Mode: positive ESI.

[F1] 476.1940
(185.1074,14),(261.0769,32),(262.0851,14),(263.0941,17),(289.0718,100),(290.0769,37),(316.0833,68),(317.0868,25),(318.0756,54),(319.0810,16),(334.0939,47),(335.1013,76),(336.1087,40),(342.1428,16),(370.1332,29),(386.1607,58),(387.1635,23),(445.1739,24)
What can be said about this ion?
No annotation. Observed at 3.6 min.

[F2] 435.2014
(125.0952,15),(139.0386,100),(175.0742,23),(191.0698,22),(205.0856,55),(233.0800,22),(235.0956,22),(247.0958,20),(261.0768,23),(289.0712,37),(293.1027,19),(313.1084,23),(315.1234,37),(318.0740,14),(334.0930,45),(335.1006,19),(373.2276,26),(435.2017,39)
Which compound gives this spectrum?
C23H31O8+; most likely C23H30O8 as [M+H]+. No structure assigned. Estimated probability 0.94. Observed at 3.7 min.
Structure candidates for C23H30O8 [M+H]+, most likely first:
  Asteltoxin B, CCC1OC2OC(C3OC3C=CC=Cc3oc(=O)cc(OC)c3C)C(O)C2(C)C1(C)O 0.16
  CCC1OC2OC3C(O)C(C=CC=Cc4oc(=O)cc(OC)c4C)OC3C2(C)C1(C)O 0.07
  CCC1OC2(C)C(O)C(C3OC3C=CC=Cc3oc(=O)cc(OC)c3C)OC1(C)C2O (in silico) 0.07
  none of these 0.70
Peak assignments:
  435.2017 C23H31O8+ (precursor)
  247.0958 C14H15O4+
  235.0956 C13H15O4+
  233.0800 C13H13O4+
  205.0856 C12H13O3+
  191.0698 C11H11O3+
  175.0742 C11H11O2+
  139.0386 C7H7O3+
  125.0952 C8H13O+

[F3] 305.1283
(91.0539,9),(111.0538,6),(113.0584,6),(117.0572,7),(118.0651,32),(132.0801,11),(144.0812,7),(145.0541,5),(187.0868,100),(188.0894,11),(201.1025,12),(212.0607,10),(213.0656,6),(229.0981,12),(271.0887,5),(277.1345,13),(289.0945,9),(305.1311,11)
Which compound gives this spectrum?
C19H17N2O2+; most likely C19H16N2O2 as [M+H]+. No structure assigned. Class: Diazines. Estimated probability 0.91. Observed at 4.9 min.
Structure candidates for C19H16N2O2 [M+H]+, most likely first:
  3,6-dibenzylidene-5-methoxypyrazin-2-one, COc1nc(=Cc2ccccc2)c(=O)[nH]c1=Cc1ccccc1 0.48
  3,6-dibenzylidene-1-methylpiperazine-2,5-dione, Cn1c(=Cc2ccccc2)c(O)nc(=Cc2ccccc2)c1=O 0.04
  none of these 0.48
Peak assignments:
  289.0945 C18H13N2O2+
  213.0656 C12H9N2O2+
  201.1025 C12H13N2O+
  187.0868 C11H11N2O+
  144.0812 C10H10N+
  132.0801 C9H10N+
  118.0651 C8H8N+
  113.0584 C6H9O2+
  91.0539 C7H7+

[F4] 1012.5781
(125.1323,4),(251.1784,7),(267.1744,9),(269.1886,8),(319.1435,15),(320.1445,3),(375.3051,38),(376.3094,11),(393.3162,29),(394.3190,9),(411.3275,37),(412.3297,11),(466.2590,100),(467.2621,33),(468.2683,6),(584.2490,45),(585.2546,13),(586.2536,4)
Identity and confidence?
Unknown. Observed at 5.2 min.

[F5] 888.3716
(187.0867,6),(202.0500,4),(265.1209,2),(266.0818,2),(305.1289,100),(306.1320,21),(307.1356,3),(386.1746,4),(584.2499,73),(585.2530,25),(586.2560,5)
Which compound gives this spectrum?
No confident match or formula. Observed at 5.1 min.

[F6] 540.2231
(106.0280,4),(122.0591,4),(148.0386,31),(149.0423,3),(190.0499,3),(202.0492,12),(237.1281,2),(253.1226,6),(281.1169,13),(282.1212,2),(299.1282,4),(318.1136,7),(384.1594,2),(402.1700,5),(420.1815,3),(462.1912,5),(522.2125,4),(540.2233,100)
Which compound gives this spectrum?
Ion formula probably C29H34NO9+. Class: Steroids and steroid derivatives. Estimated probability 0.88. Observed at 4.1 min.
Peak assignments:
  540.2233 C29H34NO9+ (precursor)
  522.2125 C29H32NO8+
  462.1912 C27H28NO6+
  402.1700 C25H24NO4+
  299.1282 C18H19O4+
  281.1169 C18H17O3+
  253.1226 C17H17O2+
  202.0492 C11H8NO3+
  190.0499 C10H8NO3+
  148.0386 C8H6NO2+
  122.0591 C7H8NO+
  106.0280 C6H4NO+

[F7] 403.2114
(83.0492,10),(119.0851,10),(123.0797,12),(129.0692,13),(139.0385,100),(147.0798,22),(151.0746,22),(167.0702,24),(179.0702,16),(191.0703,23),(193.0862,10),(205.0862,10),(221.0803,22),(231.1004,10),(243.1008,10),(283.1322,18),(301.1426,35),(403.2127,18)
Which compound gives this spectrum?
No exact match. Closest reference: 7-desmethylcitreoviridin, COc1cc(=O)oc(C=CC=CC=CC=CC2(C)OC(C)C(C)(O)C2O)c1C ([M+H]+ 389.1959), shifted by +14.0157 (+CH2). So [M+H]+ of C23H30O6. Suggests one more CH2 (methylated form or homolog). The formula is firmer than the structure. Observed at 4.3 min.
Peak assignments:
  403.2127 C23H31O6+ (precursor)
  301.1426 C18H21O4+
  283.1322 C18H19O3+
  243.1008 C15H15O3+
  231.1004 C14H15O3+
  221.0803 C12H13O4+
  205.0862 C12H13O3+
  193.0862 C11H13O3+
  191.0703 C11H11O3+
  179.0702 C10H11O3+
  167.0702 C9H11O3+
  151.0746 C9H11O2+
  147.0798 C10H11O+
  139.0385 C7H7O3+
  129.0692 C10H9+
  123.0797 C8H11O+
  119.0851 C9H11+
  83.0492 C5H7O+

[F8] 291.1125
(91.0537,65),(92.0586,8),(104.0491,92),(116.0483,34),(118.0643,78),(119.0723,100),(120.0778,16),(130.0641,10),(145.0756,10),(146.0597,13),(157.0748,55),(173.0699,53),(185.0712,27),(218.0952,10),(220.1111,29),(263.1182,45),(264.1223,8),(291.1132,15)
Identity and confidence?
[M+H]+, C18H14N2O2, O=c1[nH]c(=Cc2ccccc2)c(=O)[nH]c1=Cc1ccccc1, Piperafizine B [level 2]. Belongs to Diazines. Observed at 3.5 min.
Peak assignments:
  291.1132 C18H15N2O2+ (precursor)
  263.1182 C17H15N2O+
  220.1111 C16H14N+
  218.0952 C16H12N+
  185.0712 C11H9N2O+
  173.0699 C10H9N2O+
  157.0748 C10H9N2+
  146.0597 C9H8NO+
  145.0756 C9H9N2+
  130.0641 C9H8N+
  119.0723 C8H9N+•
  118.0643 C8H8N+
  116.0483 C8H6N+
  104.0491 C7H6N+
  91.0537 C7H7+ benzyl/tropylium

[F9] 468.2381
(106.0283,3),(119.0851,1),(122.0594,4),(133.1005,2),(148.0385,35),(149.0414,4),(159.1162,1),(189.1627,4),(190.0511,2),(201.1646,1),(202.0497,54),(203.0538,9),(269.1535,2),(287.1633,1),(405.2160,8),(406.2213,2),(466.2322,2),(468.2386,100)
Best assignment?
C27H34NO6+; most likely C27H33NO6 as [M+H]+. No structure assigned. Estimated probability 0.97. Observed at 4.0 min.
Structure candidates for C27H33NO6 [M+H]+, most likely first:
  Pyripyropene G, CC(=O)OC1CCC2(C)C3C(O)c4c(cc(-c5cccnc5)oc4=O)OC3(C)CCC2C1(C)C 0.21
  11-deacetylpyripyropene O, CC(=O)OC1CCC2(C)C3Cc4c(cc(-c5cccnc5)oc4=O)OC3(C)CCC2C1(C)CO 0.11
  CC(=O)OC1CC2C(C)C(C)CCC2(C)C2C(O)c3c(cc(-c4cccnc4)oc3=O)OC12C 0.10
  none of these 0.58
Peak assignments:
  202.0497 C11H8NO3+
  189.1627 C14H21+
  148.0385 C8H6NO2+
  122.0594 C7H8NO+
  106.0283 C6H4NO+

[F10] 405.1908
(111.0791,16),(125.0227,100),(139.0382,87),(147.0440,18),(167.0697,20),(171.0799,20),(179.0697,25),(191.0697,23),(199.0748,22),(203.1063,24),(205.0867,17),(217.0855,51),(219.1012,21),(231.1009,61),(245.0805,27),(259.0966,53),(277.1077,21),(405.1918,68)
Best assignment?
Formula only (level 4): C22H28O7, [M+H]+. Observed at 3.7 min.
Peak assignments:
  405.1918 C22H29O7+ (precursor)
  259.0966 C15H15O4+
  245.0805 C14H13O4+
  231.1009 C14H15O3+
  219.1012 C13H15O3+
  217.0855 C13H13O3+
  203.1063 C13H15O2+
  199.0748 C13H11O2+
  191.0697 C11H11O3+
  179.0697 C10H11O3+
  171.0799 C12H11O+
  167.0697 C9H11O3+
  147.0440 C9H7O2+
  139.0382 C7H7O3+
  125.0227 C6H5O3+
  111.0791 C7H11O+

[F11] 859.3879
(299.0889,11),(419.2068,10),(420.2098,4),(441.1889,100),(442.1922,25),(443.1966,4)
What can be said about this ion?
Ion formula C46H60NaO14+; adduct and structure open. Estimated probability 0.98. Observed at 3.9 min.
Peak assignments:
  419.2068 C23H31O7+

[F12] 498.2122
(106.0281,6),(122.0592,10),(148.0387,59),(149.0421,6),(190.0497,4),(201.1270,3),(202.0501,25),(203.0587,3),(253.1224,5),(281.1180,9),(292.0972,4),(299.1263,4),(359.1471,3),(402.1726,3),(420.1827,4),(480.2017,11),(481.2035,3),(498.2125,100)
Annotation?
C27H32NO8+; most likely C27H31NO8 as [M+H]+. No structure assigned. Estimated probability 0.95. Observed at 3.5 min.
Structure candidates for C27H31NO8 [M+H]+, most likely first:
  CC(=O)OC1CCC2(C)C(CC(OC(C)=O)C3Oc4cc(-c5cccnc5)oc(=O)c4C(O)C32)C1C 0.15
  CC(=O)OCC1(C)C(=O)CCC2(C)C1CC(O)C1(C)Oc3cc(-c4cccnc4)oc(=O)c3C(O)C21 (in silico) 0.12
  none of these 0.73
Peak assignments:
  498.2125 C27H32NO8+ (precursor)
  480.2017 C27H30NO7+
  359.1471 C20H23O6+
  299.1263 C18H19O4+
  292.0972 C18H14NO3+
  253.1224 C17H17O2+
  202.0501 C11H8NO3+
  201.1270 C14H17O+
  190.0497 C10H8NO3+
  148.0387 C8H6NO2+
  122.0592 C7H8NO+
  106.0281 C6H4NO+

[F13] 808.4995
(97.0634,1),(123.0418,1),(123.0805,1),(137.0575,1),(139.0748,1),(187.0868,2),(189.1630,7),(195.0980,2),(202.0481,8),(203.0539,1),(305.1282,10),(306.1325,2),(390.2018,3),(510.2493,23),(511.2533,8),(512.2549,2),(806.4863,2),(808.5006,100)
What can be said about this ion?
Unknown. Observed at 4.9 min.

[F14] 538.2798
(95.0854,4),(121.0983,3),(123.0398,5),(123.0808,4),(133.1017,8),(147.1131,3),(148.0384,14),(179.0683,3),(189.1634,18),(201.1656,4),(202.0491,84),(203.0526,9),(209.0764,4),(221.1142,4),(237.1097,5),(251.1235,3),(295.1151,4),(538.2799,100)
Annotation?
C31H40NO7+; most likely C31H39NO7 as [M+H]+. No structure assigned. Estimated probability 0.94. Observed at 5.0 min.
Peak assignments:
  538.2799 C31H40NO7+ (precursor)
  295.1151 C15H19O6+
  202.0491 C11H8NO3+
  189.1634 C14H21+
  148.0384 C8H6NO2+
  123.0808 C8H11O+
  95.0854 C7H11+

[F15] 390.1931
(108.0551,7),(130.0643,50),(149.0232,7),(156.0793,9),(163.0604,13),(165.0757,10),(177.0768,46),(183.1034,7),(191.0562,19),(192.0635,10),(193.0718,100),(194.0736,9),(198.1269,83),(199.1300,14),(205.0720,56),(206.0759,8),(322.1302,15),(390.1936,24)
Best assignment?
[M+H]+ of C22H23N5O2. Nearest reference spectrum Roquefortine C, CC(C)(C=C)C12CC3C(=O)NC(=Cc4c[nH]cn4)C(=O)N3C1Nc1ccccc12; the fit is partial, so an isomer is as likely. Ambiguous: C=CC(C)(C)C12Cc3c(O)nc(Cc4c[nH]cn4)c(=O)n3C1Nc1ccccc12 fits too. (Organoheterocyclic compounds / Indoles and derivatives). Observed at 4.0 min.
Peak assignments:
  390.1936 C22H24N5O2+ (precursor)
  322.1302 C17H16N5O2+
  205.0720 C9H9N4O2+
  198.1269 C14H16N+
  193.0718 C8H9N4O2+
  191.0562 C8H7N4O2+
  165.0757 C7H9N4O+
  163.0604 C7H7N4O+
  156.0793 C11H10N+
  130.0643 C9H8N+
  108.0551 C5H6N3+

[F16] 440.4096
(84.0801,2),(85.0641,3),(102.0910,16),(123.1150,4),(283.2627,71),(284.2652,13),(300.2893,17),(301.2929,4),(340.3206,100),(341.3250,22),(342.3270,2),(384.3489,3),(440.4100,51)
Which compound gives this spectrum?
C27H54NO3+; most likely C27H53NO3 as [M+H]+. No structure assigned. Estimated probability 0.94. Observed at 5.2 min.
Structure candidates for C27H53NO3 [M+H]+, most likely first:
  CCCCCCCCCCCCCCCC(=O)OCCN1C(C)(C)CC(O)CC1(C)C (in silico) 0.20
  none of these 0.80
Peak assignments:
  440.4100 C27H54NO3+ (precursor)
  340.3206 C21H42NO2+
  300.2893 C18H38NO2+
  283.2627 C18H35O2+
  102.0910 C5H12NO+

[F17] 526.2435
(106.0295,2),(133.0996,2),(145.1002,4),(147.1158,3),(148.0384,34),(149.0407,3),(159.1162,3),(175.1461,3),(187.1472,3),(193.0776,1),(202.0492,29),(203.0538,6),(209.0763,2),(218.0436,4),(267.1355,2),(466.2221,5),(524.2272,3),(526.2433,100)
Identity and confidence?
C29H36NO8+; most likely C29H35NO8 as [M+H]+. No structure assigned. Class: Steroids and steroid derivatives. Estimated probability 0.92. Observed at 4.2 min.
Structure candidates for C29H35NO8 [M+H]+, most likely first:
  CC(=O)OCC1(C)C(OC(C)=O)CCC2(C)C3C(O)c4c(cc(-c5cccnc5)oc4=O)OC3(C)CCC12 0.45
  none of these 0.55
Peak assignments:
  526.2433 C29H36NO8+ (precursor)
  466.2221 C27H32NO6+
  267.1355 C18H19O2+
  218.0436 C11H8NO4+
  202.0492 C11H8NO3+
  187.1472 C14H19+
  159.1162 C12H15+
  148.0384 C8H6NO2+
  147.1158 C11H15+
  145.1002 C11H13+

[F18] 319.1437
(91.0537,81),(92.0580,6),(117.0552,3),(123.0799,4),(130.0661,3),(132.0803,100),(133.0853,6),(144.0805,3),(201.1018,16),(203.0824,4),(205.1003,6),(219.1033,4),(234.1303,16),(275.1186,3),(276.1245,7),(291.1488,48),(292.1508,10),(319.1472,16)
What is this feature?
C20H19N2O2+; most likely C20H18N2O2 as [M+H]+. No structure assigned. Class: Diazines. Estimated probability 0.97. Observed at 4.7 min.
Structure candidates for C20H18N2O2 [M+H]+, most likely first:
  3,6-dibenzylidene-1,4-dimethylpiperazine-2,5-dione, Cn1c(=O)c(=Cc2ccccc2)n(C)c(=O)c1=Cc1ccccc1 0.48
  none of these 0.52
Peak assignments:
  291.1488 C19H19N2O+
  205.1003 C16H13+
  201.1018 C12H13N2O+
  132.0803 C9H10N+
  91.0537 C7H7+

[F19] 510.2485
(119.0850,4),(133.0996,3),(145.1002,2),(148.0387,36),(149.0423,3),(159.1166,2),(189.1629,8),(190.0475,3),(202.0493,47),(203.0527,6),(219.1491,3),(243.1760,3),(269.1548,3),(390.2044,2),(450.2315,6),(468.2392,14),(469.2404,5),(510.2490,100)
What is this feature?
C29H36NO7+; most likely C29H35NO7 as [M+H]+. No structure assigned. Class: Steroids and steroid derivatives. Estimated probability 0.95. Observed at 4.7 min.
Structure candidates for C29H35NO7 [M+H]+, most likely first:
  Pyripyropene O, CC(=O)OCC1(C)C(OC(C)=O)CCC2(C)C3Cc4c(cc(-c5cccnc5)oc4=O)OC3(C)CCC12 0.30
  CC(=O)OC1CCC2(C)C(CC(OC(C)=O)C3(C)Oc4cc(-c5cccnc5)oc(=O)c4CC23)C1(C)C (in silico) 0.05
  none of these 0.65
Peak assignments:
  510.2490 C29H36NO7+ (precursor)
  390.2044 C25H28NO3+
  202.0493 C11H8NO3+
  189.1629 C14H21+
  159.1166 C12H15+
  148.0387 C8H6NO2+
  119.0850 C9H11+

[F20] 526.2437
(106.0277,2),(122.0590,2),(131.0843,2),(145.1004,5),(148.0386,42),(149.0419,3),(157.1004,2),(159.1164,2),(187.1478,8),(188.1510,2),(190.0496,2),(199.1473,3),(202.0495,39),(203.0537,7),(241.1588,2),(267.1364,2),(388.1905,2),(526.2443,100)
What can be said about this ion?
Level 3: related to the [M+H]+ ion of 7-deacetylpyripyropene A, CC(=O)OCC1(C)C(OC(C)=O)CCC2(C)C1CC(O)C1(C)Oc3cc(-c4cccnc4)oc(=O)c3C(O)C21, with -O (-15.9949 Da). Likely C29H35NO8, observed as [M+H]+. The link is tentative. Observed at 3.8 min.
Peak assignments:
  526.2443 C29H36NO8+ (precursor)
  388.1905 C25H26NO3+
  267.1364 C18H19O2+
  241.1588 C17H21O+
  202.0495 C11H8NO3+
  199.1473 C15H19+
  190.0496 C10H8NO3+
  187.1478 C14H19+
  159.1164 C12H15+
  157.1004 C12H13+
  148.0386 C8H6NO2+
  145.1004 C11H13+
  131.0843 C10H11+
  122.0590 C7H8NO+
  106.0277 C6H4NO+

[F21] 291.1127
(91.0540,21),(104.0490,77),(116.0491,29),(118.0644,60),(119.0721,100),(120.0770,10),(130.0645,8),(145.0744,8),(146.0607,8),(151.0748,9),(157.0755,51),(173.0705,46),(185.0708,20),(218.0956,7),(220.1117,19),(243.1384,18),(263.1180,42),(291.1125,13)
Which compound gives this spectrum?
Neutral formula C18H14N2O2 ([M+H]+); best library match Piperafizine B, SMILES O=c1[nH]c(=Cc2ccccc2)c(=O)[nH]c1=Cc1ccccc1. (Organoheterocyclic compounds > Diazines). Observed at 4.1 min.
Peak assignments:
  291.1125 C18H15N2O2+ (precursor)
  263.1180 C17H15N2O+
  220.1117 C16H14N+
  218.0956 C16H12N+
  185.0708 C11H9N2O+
  173.0705 C10H9N2O+
  157.0755 C10H9N2+
  130.0645 C9H8N+
  119.0721 C8H9N+•
  118.0644 C8H8N+
  116.0491 C8H6N+
  104.0490 C7H6N+
  91.0540 C7H7+ benzyl/tropylium

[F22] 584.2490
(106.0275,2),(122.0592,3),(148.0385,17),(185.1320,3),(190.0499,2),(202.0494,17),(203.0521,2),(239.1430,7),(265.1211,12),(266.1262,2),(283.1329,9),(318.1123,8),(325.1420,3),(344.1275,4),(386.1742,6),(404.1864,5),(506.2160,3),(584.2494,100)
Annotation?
C31H37NO10, seen as [M+H]+. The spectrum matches Pyripyropene A, CC12Oc3cc(-c4cccnc4)oc(=O)c3C(O)C1C1(C)CCC(OC(C)=O)C(C)(COC(C)=O)C1CC2OC(C)=O (MSI level 2). Compound class: Steroids and steroid derivatives. Observed at 4.3 min.
Peak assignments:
  584.2494 C31H38NO10+ (precursor)
  506.2160 C29H32NO7+
  386.1742 C25H24NO3+
  344.1275 C22H18NO3+
  325.1420 C20H21O4+
  318.1123 C20H16NO3+
  283.1329 C18H19O3+
  265.1211 C18H17O2+
  239.1430 C17H19O+
  202.0494 C11H8NO3+
  190.0499 C10H8NO3+
  185.1320 C14H17+
  148.0385 C8H6NO2+
  122.0592 C7H8NO+
  106.0275 C6H4NO+

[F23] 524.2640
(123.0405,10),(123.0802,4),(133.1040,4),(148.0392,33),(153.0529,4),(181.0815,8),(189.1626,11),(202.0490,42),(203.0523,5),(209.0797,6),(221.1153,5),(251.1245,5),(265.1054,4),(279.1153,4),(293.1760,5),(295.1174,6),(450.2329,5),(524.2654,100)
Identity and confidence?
C30H38NO7+; most likely C30H37NO7 as [M+H]+. No structure assigned. Estimated probability 0.91. Observed at 5.0 min.
Structure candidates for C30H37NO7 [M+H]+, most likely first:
  Pyripyropene P, CCC(=O)OCC1(C)C(OC(C)=O)CCC2(C)C3Cc4c(cc(-c5cccnc5)oc4=O)OC3(C)CCC12 0.22
  Pyripyropene R, CCC(=O)OC1CCC2(C)C3Cc4c(cc(-c5cccnc5)oc4=O)OC3(C)CCC2C1(C)COC(C)=O 0.21
  CC12COC3(CCCC3)OC1CCC1(C)C2CC(O)C2(C)Oc3cc(-c4cccnc4)oc(=O)c3C(O)C12 0.04
  none of these 0.53
Peak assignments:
  524.2654 C30H38NO7+ (precursor)
  295.1174 C15H19O6+
  293.1760 C20H23NO+•
  279.1153 C22H15+
  265.1054 C14H17O5+
  221.1153 C13H17O3+
  209.0797 C11H13O4+
  202.0490 C11H8NO3+
  189.1626 C14H21+
  148.0392 C8H6NO2+
  123.0802 C8H11O+

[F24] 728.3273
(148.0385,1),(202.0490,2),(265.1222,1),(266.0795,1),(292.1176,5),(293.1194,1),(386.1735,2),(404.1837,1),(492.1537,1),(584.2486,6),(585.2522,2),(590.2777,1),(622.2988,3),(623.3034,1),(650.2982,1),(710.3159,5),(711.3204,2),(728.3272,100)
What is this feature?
Best formula C37H44F3N5O7 as [M+H]+; not identified further. Observed at 3.5 min.
Peak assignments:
  728.3272 C37H45F3N5O7+ (precursor)
  710.3159 C37H43F3N5O6+
  202.0490 C11H8NO3+
  148.0385 C8H6NO2+

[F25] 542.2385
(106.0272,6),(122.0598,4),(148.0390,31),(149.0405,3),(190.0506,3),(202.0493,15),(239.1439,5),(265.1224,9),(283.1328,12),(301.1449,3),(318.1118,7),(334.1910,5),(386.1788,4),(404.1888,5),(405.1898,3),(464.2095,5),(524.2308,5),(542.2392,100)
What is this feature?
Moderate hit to 7-deacetylpyripyropene A, CC(=O)OCC1(C)C(OC(C)=O)CCC2(C)C1CC(O)C1(C)Oc3cc(-c4cccnc4)oc(=O)c3C(O)C21; C29H35NO9 as [M+H]+. The formula is firmer than the structure. Class: Steroids and steroid derivatives. Observed at 3.7 min.
Peak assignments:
  542.2392 C29H36NO9+ (precursor)
  404.1888 C18H30NO9+
  386.1788 C18H28NO8+
  318.1118 C20H16NO3+
  301.1449 C21H19NO+•
  283.1328 C18H19O3+
  265.1224 C18H17O2+
  202.0493 C11H8NO3+
  148.0390 C8H6NO2+
  122.0598 C7H8NO+

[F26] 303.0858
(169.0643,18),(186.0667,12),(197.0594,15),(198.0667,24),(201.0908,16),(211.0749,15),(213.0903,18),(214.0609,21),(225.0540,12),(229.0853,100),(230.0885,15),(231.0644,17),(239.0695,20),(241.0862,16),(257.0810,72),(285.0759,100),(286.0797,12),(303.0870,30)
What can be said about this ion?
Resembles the [M+H]+ spectrum of barceloneic acid A (COc1cc(O)c(Oc2cc(C)cc(O)c2C(=O)O)c(CO)c1, m/z 321.0969); the precursor differs by -H2O. Ion formula C16H15O6+. Likely change: water lost: an anhydro form, or an in-source dehydration ion of the same compound. Treat the relationship as a lead only. Observed at 3.5 min.
Peak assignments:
  303.0870 C16H15O6+ (precursor)
  285.0759 C16H13O5+
  257.0810 C15H13O4+
  241.0862 C15H13O3+
  239.0695 C15H11O3+
  231.0644 C13H11O4+
  229.0853 C14H13O3+
  225.0540 C14H9O3+
  214.0609 C13H10O3+•
  213.0903 C14H13O2+
  211.0749 C14H11O2+
  201.0908 C13H13O2+
  198.0667 C13H10O2+•
  197.0594 C13H9O2+
  186.0667 C12H10O2+•
  169.0643 C12H9O+

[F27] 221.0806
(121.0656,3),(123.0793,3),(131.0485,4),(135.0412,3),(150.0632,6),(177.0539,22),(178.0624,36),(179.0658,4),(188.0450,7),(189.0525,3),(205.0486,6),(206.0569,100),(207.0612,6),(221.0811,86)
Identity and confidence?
Ion formula C12H13O4+; adduct and structure open. Class: Benzopyrans. Estimated probability 1.00. Observed at 4.4 min.
Peak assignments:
  221.0811 C12H13O4+ (precursor)
  206.0569 C11H10O4+•
  205.0486 C11H9O4+
  178.0624 C10H10O3+•
  177.0539 C10H9O3+
  131.0485 C9H7O+

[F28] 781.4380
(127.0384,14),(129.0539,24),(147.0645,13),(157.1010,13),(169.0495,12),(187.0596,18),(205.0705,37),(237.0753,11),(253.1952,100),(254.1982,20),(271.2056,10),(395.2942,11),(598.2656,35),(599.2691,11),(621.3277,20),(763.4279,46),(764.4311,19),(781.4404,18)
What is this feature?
C41H65O14+; most likely C41H64O14 as [M+H]+. No structure assigned. Class: Steroids and steroid derivatives. Estimated probability 0.94. Observed at 4.5 min.
Peak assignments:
  781.4404 C41H65O14+ (precursor)
  621.3277 C33H49O11+
  395.2942 C27H39O2+
  271.2056 C19H27O+
  253.1952 C19H25+
  237.0753 C12H13O5+
  205.0705 C8H13O6+
  187.0596 C8H11O5+
  169.0495 C8H9O4+
  157.1010 C12H13+
  147.0645 C6H11O4+
  129.0539 C6H9O3+
  127.0384 C6H7O3+

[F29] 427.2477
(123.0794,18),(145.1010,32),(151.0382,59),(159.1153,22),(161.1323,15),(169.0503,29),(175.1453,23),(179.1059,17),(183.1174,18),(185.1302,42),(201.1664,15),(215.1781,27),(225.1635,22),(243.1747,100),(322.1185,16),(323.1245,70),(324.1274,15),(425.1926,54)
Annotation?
Ion formula C26H35O5+; adduct and structure open. Estimated probability 0.93. Observed at 4.6 min.
Peak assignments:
  243.1747 C17H23O+
  225.1635 C17H21+
  215.1781 C16H23+
  179.1059 C11H15O2+
  161.1323 C12H17+
  159.1153 C12H15+
  151.0382 C8H7O3+
  145.1010 C11H13+
  123.0794 C8H11O+

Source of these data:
Species: Penicillium expansum
Mass spectrometer: impact HD
Preparation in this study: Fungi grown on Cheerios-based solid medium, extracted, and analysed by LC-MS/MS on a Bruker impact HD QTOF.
Run details: medium: Cheerios-based medium; material: fungal culture extract
Dataset: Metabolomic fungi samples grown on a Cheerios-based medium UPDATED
